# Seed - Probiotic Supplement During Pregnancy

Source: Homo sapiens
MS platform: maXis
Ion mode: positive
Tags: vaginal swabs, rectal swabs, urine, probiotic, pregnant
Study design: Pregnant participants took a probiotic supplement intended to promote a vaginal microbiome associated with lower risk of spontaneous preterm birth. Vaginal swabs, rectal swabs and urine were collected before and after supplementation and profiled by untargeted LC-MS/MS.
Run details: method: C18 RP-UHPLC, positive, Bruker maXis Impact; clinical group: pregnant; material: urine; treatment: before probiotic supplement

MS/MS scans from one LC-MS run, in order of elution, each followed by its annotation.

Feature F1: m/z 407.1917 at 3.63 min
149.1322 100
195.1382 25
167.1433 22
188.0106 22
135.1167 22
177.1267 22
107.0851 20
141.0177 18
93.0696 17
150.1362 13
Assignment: Likely formula C18H30O10 ([M+H]+, ion C18H31O10+). (p = 0.94).
Peak assignments: 93.0696: C7H9+; 107.0851: C8H11+; 135.1167: C10H15+; 141.0177: C6H5O4+; 149.1322: C11H17+; 167.1433: C11H19O+; 177.1267: C12H17O+; 195.1382: C12H19O2+

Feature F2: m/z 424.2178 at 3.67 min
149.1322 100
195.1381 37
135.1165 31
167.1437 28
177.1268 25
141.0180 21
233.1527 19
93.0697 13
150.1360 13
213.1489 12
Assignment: Likely formula C18H30O10 ([M+NH4]+, ion C18H34NO10+). (p = 0.96).
Peak assignments: 93.0697: C7H9+; 135.1165: C10H15+; 141.0180: C6H5O4+; 149.1322: C11H17+; 177.1268: C12H17O+; 195.1381: C12H19O2+; 213.1489: C12H21O3+; 233.1527: C15H21O2+

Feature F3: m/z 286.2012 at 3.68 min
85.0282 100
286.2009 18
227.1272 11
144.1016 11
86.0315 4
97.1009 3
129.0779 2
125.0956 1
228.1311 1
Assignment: The ion is C15H28NO4+. Class: Fatty Acyls. (p = 1.00).
Peak assignments: 85.0282: C4H5O2+; 144.1016: C7H14NO2+; 227.1272: C12H19O4+ loss of C3H9N; 286.2009: C15H28NO4+ (precursor)

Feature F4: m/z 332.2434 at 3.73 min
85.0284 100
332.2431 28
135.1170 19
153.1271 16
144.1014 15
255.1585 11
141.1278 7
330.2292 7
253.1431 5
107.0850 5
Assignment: acylcarnitine; CAR 10:0;O; C17H33NO5; [M+H]+.
Peak assignments: 85.0284: C4H5O2+; 107.0850: C8H11+; 135.1170: C10H15+; 141.1278: C9H17O+; 144.1014: C7H14NO2+; 153.1271: C10H17O+; 255.1585: C14H23O4+ loss of C3H11NO; 332.2431: C17H34NO5+ (precursor)

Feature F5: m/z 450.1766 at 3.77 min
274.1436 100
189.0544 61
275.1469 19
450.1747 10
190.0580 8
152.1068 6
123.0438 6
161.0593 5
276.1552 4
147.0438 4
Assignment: Likely formula C22H27NO9 ([M+H]+, ion C22H28NO9+). Class: Organooxygen compounds. (p = 0.99).
Chance of each structure for C22H27NO9 [M+H]+: O=C(O)C1OC(Oc2cc(C=CC=CC(=O)N3CCCCC3)ccc2O)C(O)C(O)C1O, p=0.17; O=C(O)C1OC(Oc2ccc(C=CC=CC(=O)N3CCCCC3)cc2O)C(O)C(O)C1O (in silico), p=0.06; something else, p=0.77
Peak assignments: 123.0438: C7H7O2+; 152.1068: C9H14NO+; 161.0593: C10H9O2+; 189.0544: C11H9O3+; 274.1436: C16H20NO3+; 450.1747: C22H28NO9+ (precursor)

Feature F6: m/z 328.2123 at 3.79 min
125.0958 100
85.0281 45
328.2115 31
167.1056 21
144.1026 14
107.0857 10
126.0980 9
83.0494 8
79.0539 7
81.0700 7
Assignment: Lipid: CAR 10:2;O (C17H29NO5, [M+H]+).
Peak assignments: 79.0539: C6H7+; 81.0700: C6H9+; 83.0494: C5H7O+; 85.0281: C4H5O2+; 107.0857: C8H11+; 125.0958: C8H13O+; 167.1056: C10H15O2+; 328.2115: C17H30NO5+ (precursor)

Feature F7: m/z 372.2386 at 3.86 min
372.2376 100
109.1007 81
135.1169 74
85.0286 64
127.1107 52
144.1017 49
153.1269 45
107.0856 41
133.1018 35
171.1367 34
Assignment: [M+H]+ of CAR 12:2;O2, C19H33NO6 (rule-based lipid annotation). The places of the oxygens and of any double bond are not determined.
Peak assignments: 85.0286: C4H5O2+; 107.0856: C8H11+; 109.1007: C8H13+; 127.1107: C8H15O+; 133.1018: C10H13+; 135.1169: C10H15+; 144.1017: C7H14NO2+; 153.1269: C10H17O+; 171.1367: C10H19O2+; 372.2376: C19H34NO6+ (precursor)

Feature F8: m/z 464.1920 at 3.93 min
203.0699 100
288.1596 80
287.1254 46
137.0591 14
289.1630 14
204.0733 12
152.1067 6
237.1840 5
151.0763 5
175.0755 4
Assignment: Likely formula C23H29NO9 ([M+H]+, ion C23H30NO9+). (p = 0.90).
Chance of each structure for C23H29NO9 [M+H]+: COc1cc(C=CC=CC(=O)N2CCCCC2)ccc1OC1OC(C(=O)O)C(O)C(O)C1O (in silico), p=0.22; something else, p=0.78
Peak assignments: 137.0591: C8H9O2+; 152.1067: C9H14NO+; 175.0755: C11H11O2+; 203.0699: C12H11O3+; 237.1840: C15H25O2+; 288.1596: C17H22NO3+

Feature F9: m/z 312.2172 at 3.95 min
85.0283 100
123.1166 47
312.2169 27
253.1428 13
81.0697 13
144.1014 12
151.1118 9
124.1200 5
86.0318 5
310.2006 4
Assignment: Fragments are those of a acylcarnitine. Mass fits CAR 10:2, C17H29NO4, as [M+H]+. The chain is known only by its carbons and double bonds.
Peak assignments: 81.0697: C6H9+; 85.0283: C4H5O2+; 123.1166: C9H15+; 144.1014: C7H14NO2+; 151.1118: C10H15O+; 253.1428: C14H21O4+ loss of C3H9N; 312.2169: C17H30NO4+ (precursor)

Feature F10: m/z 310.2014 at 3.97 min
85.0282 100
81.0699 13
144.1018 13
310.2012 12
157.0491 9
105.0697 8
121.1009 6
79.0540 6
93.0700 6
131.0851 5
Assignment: CAR 10:3, C17H27NO4, [M+H]+; acylcarnitine by its class-specific fragments.
Peak assignments: 79.0540: C6H7+; 81.0699: C6H9+; 85.0282: C4H5O2+; 93.0700: C7H9+; 105.0697: C8H9+; 121.1009: C9H13+; 131.0851: C10H11+; 144.1018: C7H14NO2+; 157.0491: C7H9O4+; 310.2012: C17H28NO4+ (precursor)

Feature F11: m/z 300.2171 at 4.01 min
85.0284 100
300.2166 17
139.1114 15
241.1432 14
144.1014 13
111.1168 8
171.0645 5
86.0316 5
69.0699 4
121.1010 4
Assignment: CAR 9:1, C16H29NO4, [M+H]+; acylcarnitine by its class-specific fragments.
Peak assignments: 69.0699: C5H9+; 85.0284: C4H5O2+; 111.1168: C8H15+; 121.1010: C9H13+; 139.1114: C9H15O+; 144.1014: C7H14NO2+; 171.0645: C8H11O4+; 241.1432: C13H21O4+ loss of C3H9N; 300.2166: C16H30NO4+ (precursor)

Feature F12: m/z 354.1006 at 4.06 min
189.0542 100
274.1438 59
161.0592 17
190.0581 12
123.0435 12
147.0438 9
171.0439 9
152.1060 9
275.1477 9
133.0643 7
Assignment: Likely formula C16H19NO6S ([M+H]+, ion C16H20NO6S+). (p = 1.00).
Chance of each structure for C16H19NO6S [M+H]+: O=C(C=CC=Cc1ccc(O)c(OS(=O)(=O)O)c1)N1CCCCC1 (in silico), p=0.08; O=C(C=CC=Cc1ccc(OS(=O)(=O)O)c(O)c1)N1CCCCC1 (in silico), p=0.07; something else, p=0.85
Peak assignments: 123.0435: C7H7O2+; 133.0643: C9H9O+; 147.0438: C9H7O2+; 152.1060: C9H14NO+; 161.0592: C10H9O2+; 171.0439: C11H7O2+; 189.0542: C11H9O3+; 274.1438: C16H20NO3+ loss of SO3
